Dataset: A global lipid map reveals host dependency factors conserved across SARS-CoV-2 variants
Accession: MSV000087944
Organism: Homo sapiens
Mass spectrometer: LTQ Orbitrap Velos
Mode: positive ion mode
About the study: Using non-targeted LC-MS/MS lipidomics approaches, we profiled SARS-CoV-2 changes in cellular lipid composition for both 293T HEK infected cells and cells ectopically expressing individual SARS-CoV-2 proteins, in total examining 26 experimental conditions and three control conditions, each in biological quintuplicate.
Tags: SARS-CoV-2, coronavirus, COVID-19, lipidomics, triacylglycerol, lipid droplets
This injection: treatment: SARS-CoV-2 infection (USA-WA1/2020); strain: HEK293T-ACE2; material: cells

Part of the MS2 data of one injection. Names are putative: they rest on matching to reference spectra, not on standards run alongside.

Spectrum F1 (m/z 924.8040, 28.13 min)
strong (>30%): 579.5364 [C37H71O4+]
medium (5-30%): 91.0542 [C7H7+] 95.0857 [C7H11+] 97.1011 [C7H13+] 107.0855 [C8H11+] 109.1013 [C8H13+] 111.1170 [C8H15+] 117.0697 [C9H9+] 119.0854 [C9H11+] 123.1172 [C9H15+] 131.0859 [C10H11+] 133.1017 [C10H13+] 145.1013 [C11H13+] 157.1011 [C12H13+] 169.1012 [C13H13+] 227.1793 [C17H23+] 239.2378 [C16H31O+] 293.2278 [C22H29+] 311.2358 313.2754 [C19H37O3+] 341.3056 [C21H41O3+] 623.5038 [C41H67O4+] 651.5366 [C43H71O4+]
weak (<5%): 105.0697 [C8H9+] 159.1165 [C12H15+] 161.1330 [C12H17+] 171.1172 [C13H15+] 201.1643 [C15H21+]
Result: triacylglycerol; TG 56:6; C59H102O6; [M+NH4]+. Only the total of carbons and double bonds is known.

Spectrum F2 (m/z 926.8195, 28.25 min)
strong (>30%): 95.0857 [C7H11+] 109.1014 [C8H13+] 341.3064 [C21H41O3+] 579.5360 [C37H71O4+] 605.5520 [C39H73O4+] 625.5203 [C41H69O4+] 653.5514 [C43H73O4+]
medium (5-30%): 91.0544 [C7H7+] 93.0701 [C7H9+] 97.1014 [C7H13+] 105.0702 [C8H9+] 117.0702 [C9H9+] 119.0859 [C9H11+] 121.1015 [C9H13+] 123.1173 [C9H15+] 131.0859 [C10H11+] 133.1014 [C10H13+] 135.1171 [C10H15+] 145.1015 [C11H13+] 159.1174 [C12H15+] 173.1333 [C13H17+] 201.1644 [C15H21+] 203.1800 [C15H23+] 239.2375 [C16H31O+] 267.2685 [C18H35O+] 313.2488 339.2903 [C21H39O3+] 627.5385 [C41H71O4+]
Result: Lipid: TG 56:5 (C59H104O6, [M+NH4]+).

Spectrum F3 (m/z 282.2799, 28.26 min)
strong (>30%): 247.2428 [C18H31+ (loss of H2O + NH3)] 282.2800 [C18H36NO+ (precursor)]
medium (5-30%): 95.0857 [C7H11+] 97.0650 [C6H9O+] 97.1013 [C7H13+] 100.0758 [C5H10NO+] 109.1014 [C8H13+] 111.0807 [C7H11O+] 111.1169 [C8H15+] 114.0916 [C6H12NO+] 121.1014 [C9H13+] 123.1172 [C9H15+] 125.0963 [C8H13O+] 128.1073 [C7H14NO+] 135.1172 [C10H15+] 139.1122 [C9H15O+] 142.1230 [C8H16NO+] 149.1331 [C11H17+] 153.1278 [C10H17O+] 156.1388 [C9H18NO+] 163.1486 170.1546 [C10H20NO+] 177.1643 265.2534 [C18H33O+ (loss of NH3)]
weak (<5%): 125.1329 [C9H17+] 137.1329 [C10H17+] 191.1804 212.2015 [C13H26NO+ (loss of C5H10)]
Result: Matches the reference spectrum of FA 18:1 amide: C18H35NO, ion [M+H]+.

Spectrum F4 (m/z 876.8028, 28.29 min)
strong (>30%): 577.5203 [C37H69O4+] 603.5358 [C39H71O4+]
medium (5-30%): 95.0857 [C7H11+] 97.1012 [C7H13+] 109.1013 [C8H13+] 135.1173 [C10H15+] 239.2372 [C16H31O+] 265.2535 [C18H33O+] 575.5005
weak (<5%): 111.1168 [C8H15+] 121.1014 123.1174 [C9H15+] 137.1328 149.1328 247.2418 [C18H31+] 339.2896 549.4883 605.5517 [C39H73O4+]
Result: [M+NH4]+ of TG 52:2, C55H102O6 (rule-based lipid annotation).

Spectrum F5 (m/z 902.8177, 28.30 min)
strong (>30%): 603.5364 [C39H71O4+]
medium (5-30%): 95.0857 [C7H11+] 109.1015 [C8H13+] 121.1013 [C9H13+] 135.1174 [C10H15+] 247.2428 [C18H31+] 265.2537 [C18H33O+]
weak (<5%): 97.1014 [C7H13+] 111.1169 123.1174 137.1329 149.1329 151.1488 163.1486 339.2909 [C21H39O3+] 580.5374
Result: [M+NH4]+ of TG 54:3, C57H104O6 (rule-based lipid annotation). Only the total of carbons and double bonds is known.

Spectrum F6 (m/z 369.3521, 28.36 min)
strong (>30%): 369.3529 [C27H45+ (precursor)]
medium (5-30%): 109.1015 [C8H13+] 135.1174 [C10H15+] 147.1174 [C11H15+] 161.1331 [C12H17+] 175.1488 [C13H19+] 243.2118 [C18H27+] 259.2432 [C19H31+]
weak (<5%): 95.0857 [C7H11+] 97.1015 [C7H13+] 111.1170 [C8H15+] 121.1013 [C9H13+] 123.1172 [C9H15+] 149.1329 [C11H17+] 163.1488 [C12H19+] 179.1800 [C13H23+] 189.1645 [C14H21+] 201.1652 [C15H21+] 203.1804 [C15H23+] 215.1803 [C16H23+] 217.1958 [C16H25+] 219.2117 [C16H27+] 229.1960 [C17H25+] 233.2271 [C17H29+] 247.2431 [C18H31+] 257.2271 [C19H29+] 273.2590 [C20H33+ (loss of C7H12)] 287.2746 [C21H35+ (loss of C6H10)]
Result: The ion is C27H45+. Estimated probability 1.00.

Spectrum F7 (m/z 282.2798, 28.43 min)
strong (>30%): 282.2800 [C18H36NO+ (precursor)]
medium (5-30%): 95.0858 [C7H11+] 97.1013 [C7H13+] 111.1170 [C8H15+] 114.0916 [C6H12NO+] 128.1074 [C7H14NO+] 135.1171 [C10H15+] 149.1329 [C11H17+] 247.2428 [C18H31+ (loss of H2O + NH3)] 265.2533 [C18H33O+ (loss of NH3)]
weak (<5%): 97.0649 [C6H9O+] 100.0759 [C5H10NO+] 109.1015 [C8H13+] 111.0807 [C7H11O+] 121.1015 [C9H13+] 123.1169 [C9H15+] 125.0964 [C8H13O+] 125.1328 [C9H17+] 139.1124 [C9H15O+] 142.1232 [C8H16NO+] 156.1386 [C9H18NO+] 163.1484 170.1543 [C10H20NO+] 177.1642 184.1699 [C11H22NO+ (loss of C7H14)] 191.1802 198.1856 [C12H24NO+ (loss of C6H12)] 226.2174 [C14H28NO+ (loss of C4H8)]
Result: C18H35NO, seen as [M+H]+: FA 18:1 amide.

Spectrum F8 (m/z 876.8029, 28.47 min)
strong (>30%): 575.5047 [C37H67O4+] 577.5201 [C37H69O4+] 579.5355 [C37H71O4+] 603.5361 [C39H71O4+] 605.5524 [C39H73O4+]
medium (5-30%): 93.0703 [C7H9+] 95.0857 [C7H11+] 97.1015 [C7H13+] 109.1012 [C8H13+] 121.1014 [C9H13+] 123.1173 [C9H15+] 135.1171 [C10H15+] 149.1333 [C11H17+] 237.2225 [C16H29O+] 239.2380 [C16H31O+] 263.2390 265.2536 [C18H33O+] 267.2697 [C18H35O+] 313.2757 339.2905 [C21H39O3+] 341.3054 [C21H41O3+] 551.5077
weak (<5%): 111.1170 [C8H15+] 137.1325 [C10H17+] 151.1484 439.7637 549.4864 631.5619
Result: Lipid: TG 52:2 (C55H102O6, [M+NH4]+).

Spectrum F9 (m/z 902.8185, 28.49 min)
strong (>30%): 95.0856 [C7H11+] 601.5222 [C39H69O4+] 603.5367 [C39H71O4+] 605.5532 [C39H73O4+] 629.5519 [C41H73O4+]
medium (5-30%): 97.1015 [C7H13+] 107.0852 [C8H11+] 109.1016 [C8H13+] 111.1164 [C8H15+] 121.1015 [C9H13+] 123.1167 [C9H15+] 135.1169 [C10H15+] 137.1317 149.1321 [C11H17+] 163.1480 [C12H19+] 165.1637 [C12H21+] 247.2426 [C18H31+] 263.2376 [C18H31O+] 265.2536 [C18H33O+] 289.2541 [C20H33O+] 339.2907 [C21H39O3+] 341.3047 551.5020 575.4993 577.5212 [C37H69O4+] 579.5352 [C37H71O4+] 631.5577 707.6257
Result: Level 3: TG 54:3 | C57H104O6 | [M+NH4]+.

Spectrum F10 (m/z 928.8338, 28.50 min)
strong (>30%): 95.0856 [C7H11+] 605.5521 [C39H73O4+] 627.5356 [C41H71O4+] 629.5526 [C41H73O4+]
medium (5-30%): 93.0697 [C7H9+] 97.1009 [C7H13+] 107.0858 [C8H11+] 109.1013 [C8H13+] 111.1167 [C8H15+] 121.1013 [C9H13+] 123.1166 [C9H15+] 131.0851 [C10H11+] 135.1175 [C10H15+] 137.1321 [C10H17+] 149.1320 [C11H17+] 159.1161 163.1481 [C12H19+] 265.2533 [C18H33O+] 267.2674 271.2417 289.2541 [C20H33O+] 339.2883 341.3045 345.2777 577.5215 [C37H69O4+] 601.5155 603.5305 655.5661 [C43H75O4+]
Result: triacylglycerol; TG 56:4; C59H106O6; [M+NH4]+.

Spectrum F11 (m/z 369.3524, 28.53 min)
strong (>30%): 369.3531 [C27H45+ (precursor)]
medium (5-30%): 95.0857 [C7H11+] 97.1014 [C7H13+] 109.1015 [C8H13+] 135.1174 [C10H15+] 147.1175 [C11H15+] 149.1330 [C11H17+] 161.1331 [C12H17+] 175.1486 [C13H19+] 203.1806 [C15H23+] 215.1809 [C16H23+] 233.2268 [C17H29+] 243.2116 [C18H27+] 257.2271 [C19H29+] 259.2423 [C19H31+] 287.2746 [C21H35+ (loss of C6H10)]
weak (<5%): 111.1176 [C8H15+] 121.1019 [C9H13+] 123.1175 [C9H15+] 133.1016 [C10H13+] 137.1337 [C10H17+] 151.1491 [C11H19+] 163.1486 [C12H19+] 189.1649 [C14H21+] 193.1968 205.1970 229.1977 247.2437
Result: The ion is C27H45+. Estimated probability 1.00.

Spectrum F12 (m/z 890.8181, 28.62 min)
strong (>30%): 589.5193 [C38H69O4+] 591.5360 [C38H71O4+] 603.5353 [C39H71O4+] 605.5522 [C39H73O4+]
medium (5-30%): 95.0858 [C7H11+] 97.1013 [C7H13+] 109.1015 [C8H13+] 111.1168 [C8H15+] 121.1013 [C9H13+] 123.1170 [C9H15+] 135.1171 [C10H15+] 251.2368 [C17H31O+] 253.2514 265.2540 [C18H33O+] 339.2886 577.5244 617.5523 [C40H73O4+]
weak (<5%): 103.8900 119.1035 165.1649 [C12H21+] 239.2345 258.9332 278.2049 327.2921 389.8504 582.7827 856.4416 871.3142
Result: Lipid: TG 53:2 (C56H104O6, [M+NH4]+).

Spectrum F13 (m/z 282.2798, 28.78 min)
strong (>30%): 282.2801 [C18H36NO+ (precursor)]
medium (5-30%): 95.0857 [C7H11+] 97.1014 [C7H13+] 100.0759 [C5H10NO+] 111.1171 [C8H15+] 114.0917 [C6H12NO+] 128.1075 [C7H14NO+] 135.1172 [C10H15+] 149.1331 [C11H17+] 247.2429 [C18H31+ (loss of H2O + NH3)] 265.2536 [C18H33O+ (loss of NH3)]
weak (<5%): 109.1015 [C8H13+] 111.0806 [C7H11O+] 121.1014 [C9H13+] 123.1173 [C9H15+] 125.0960 [C8H13O+] 125.1331 [C9H17+] 139.1121 [C9H15O+] 142.1231 [C8H16NO+] 153.1276 [C10H17O+] 156.1389 [C9H18NO+] 163.1488 170.1546 [C10H20NO+] 177.1646 184.1693 [C11H22NO+ (loss of C7H14)] 191.1800 198.1858 [C12H24NO+ (loss of C6H12)] 212.2020 [C13H26NO+ (loss of C5H10)]
Result: Lipid FA 18:1 amide (C18H35NO, [M+H]+), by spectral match.

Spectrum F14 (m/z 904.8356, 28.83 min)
strong (>30%): 603.5367 [C39H71O4+] 605.5522 [C39H73O4+]
medium (5-30%): 95.0856 [C7H11+] 97.1014 [C7H13+] 109.1014 [C8H13+] 121.1016 [C9H13+] 123.1171 [C9H15+] 265.2536 [C18H33O+] 577.5205 [C37H69O4+] 631.5681 [C41H75O4+]
weak (<5%): 111.1169 [C8H15+] 135.1174 [C10H15+] 137.1324 149.1328 165.1644 239.2366 247.2438 267.2686 293.2840 339.2893
Result: Lipid: TG 54:2 (C57H106O6, [M+NH4]+).

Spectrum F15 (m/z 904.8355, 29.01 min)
strong (>30%): 603.5359 [C39H71O4+] 605.5516 [C39H73O4+]
medium (5-30%): 95.0857 [C7H11+] 97.1015 [C7H13+] 109.1012 [C8H13+] 111.1168 [C8H15+] 121.1012 [C9H13+] 123.1168 [C9H15+] 135.1173 [C10H15+] 247.2429 [C18H31+] 265.2534 [C18H33O+] 267.2681 [C18H35O+] 577.5233 579.5352 [C37H71O4+] 607.5696 [C39H75O4+] 631.5647
weak (<5%): 151.1479 [C11H19+] 161.2031 239.2378 [C16H31O+] 263.2362 339.2900 341.3030 354.4303 452.8457 531.8009 540.1688 633.5815 833.8712
Result: Level 3: TG 54:2 | C57H106O6 | [M+NH4]+. Sum composition; the individual chains are not resolved.

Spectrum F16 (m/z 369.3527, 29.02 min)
strong (>30%): 369.3526 [C27H45+ (precursor)]
medium (5-30%): 95.0856 [C7H11+] 109.1014 [C8H13+] 135.1172 [C10H15+] 147.1172 [C11H15+] 149.1327 [C11H17+] 161.1331 [C12H17+] 163.1488 [C12H19+] 175.1489 [C13H19+] 189.1639 [C14H21+] 203.1809 [C15H23+] 215.1801 [C16H23+] 233.2273 [C17H29+] 243.2110 [C18H27+] 257.2275 [C19H29+] 259.2418 [C19H31+]
weak (<5%): 97.1011 [C7H13+] 111.1167 [C8H15+] 121.1010 [C9H13+] 123.1175 [C9H15+] 133.1013 [C10H13+] 193.1952 [C14H25+] 201.1630 219.2116 [C16H27+] 229.1953 [C17H25+] 247.2440 273.2602 287.2744 [C21H35+ (loss of C6H10)]
Result: The ion is C27H45+. Class: Steroids and steroid derivatives. Estimated probability 1.00.

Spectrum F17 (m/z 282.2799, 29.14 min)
strong (>30%): 282.2804 [C18H36NO+ (precursor)]
medium (5-30%): 95.0858 [C7H11+] 97.1014 [C7H13+] 109.1015 [C8H13+] 111.1172 [C8H15+] 114.0918 [C6H12NO+] 128.1075 [C7H14NO+] 135.1175 [C10H15+] 149.1330 [C11H17+] 247.2431 [C18H31+ (loss of H2O + NH3)] 265.2538 [C18H33O+ (loss of NH3)]
weak (<5%): 97.0651 [C6H9O+] 100.0760 [C5H10NO+] 111.0810 [C7H11O+] 121.1017 [C9H13+] 123.1175 [C9H15+] 125.0965 [C8H13O+] 125.1329 [C9H17+] 139.1125 [C9H15O+] 142.1232 [C8H16NO+] 156.1391 [C9H18NO+] 163.1489 170.1546 [C10H20NO+] 177.1644 184.1703 [C11H22NO+ (loss of C7H14)] 191.1806 198.1858 [C12H24NO+ (loss of C6H12)] 226.2176 [C14H28NO+ (loss of C4H8)]
Result: C18H35NO, seen as [M+H]+: FA 18:1 amide.

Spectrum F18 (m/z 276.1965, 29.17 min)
strong (>30%): 234.1860 [C15H24NO+ (loss of C2H2O)] 276.1968 [C17H26NO2+ (precursor)]
medium (5-30%): 171.1207 177.1281 [C12H17O+ (loss of C5H9NO)] 220.1337 [C13H18NO2+ (loss of C4H8)] 233.1912 [C16H25O+ (loss of HNCO)]
weak (<5%): 163.1131 164.0721
Result: The ion is C17H26NO2+. Estimated probability 0.99.

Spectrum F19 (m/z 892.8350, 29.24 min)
strong (>30%): 591.5368 [C38H71O4+] 593.5500 [C38H73O4+] 605.5532 [C39H73O4+]
medium (5-30%): 95.0858 [C7H11+] 97.1008 [C7H13+] 109.1010 [C8H13+] 135.1173 [C10H15+] 143.9123 233.0514 243.9563 252.2402 265.2527 [C18H33O+] 267.2692 [C18H35O+] 290.3496 350.1104 391.2818 406.9383 433.8372 446.8562 577.5134 579.5278 606.4620 607.5638 619.5639 623.9376 626.3102 669.2361 676.2712
Result: [M+NH4]+ of TG 53:1, C56H106O6 (rule-based lipid annotation).

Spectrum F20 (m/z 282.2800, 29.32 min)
strong (>30%): 282.2803 [C18H36NO+ (precursor)]
medium (5-30%): 97.1015 [C7H13+] 111.1172 [C8H15+] 114.0917 [C6H12NO+] 128.1075 [C7H14NO+] 135.1175 [C10H15+] 142.1232 [C8H16NO+] 149.1331 [C11H17+] 247.2429 [C18H31+ (loss of H2O + NH3)] 265.2537 [C18H33O+ (loss of NH3)]
weak (<5%): 95.0858 [C7H11+] 100.0760 [C5H10NO+] 109.1014 [C8H13+] 111.0807 [C7H11O+] 121.1017 [C9H13+] 123.1173 [C9H15+] 125.0968 [C8H13O+] 139.1121 [C9H15O+] 153.1281 [C10H17O+] 156.1390 [C9H18NO+] 163.1489 165.1646 [C12H21+] 170.1545 [C10H20NO+] 177.1645 184.1703 [C11H22NO+ (loss of C7H14)] 198.1858 [C12H24NO+ (loss of C6H12)] 212.2023 [C13H26NO+ (loss of C5H10)] 226.2171 [C14H28NO+ (loss of C4H8)]
Result: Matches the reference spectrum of FA 18:1 amide: C18H35NO, ion [M+H]+.
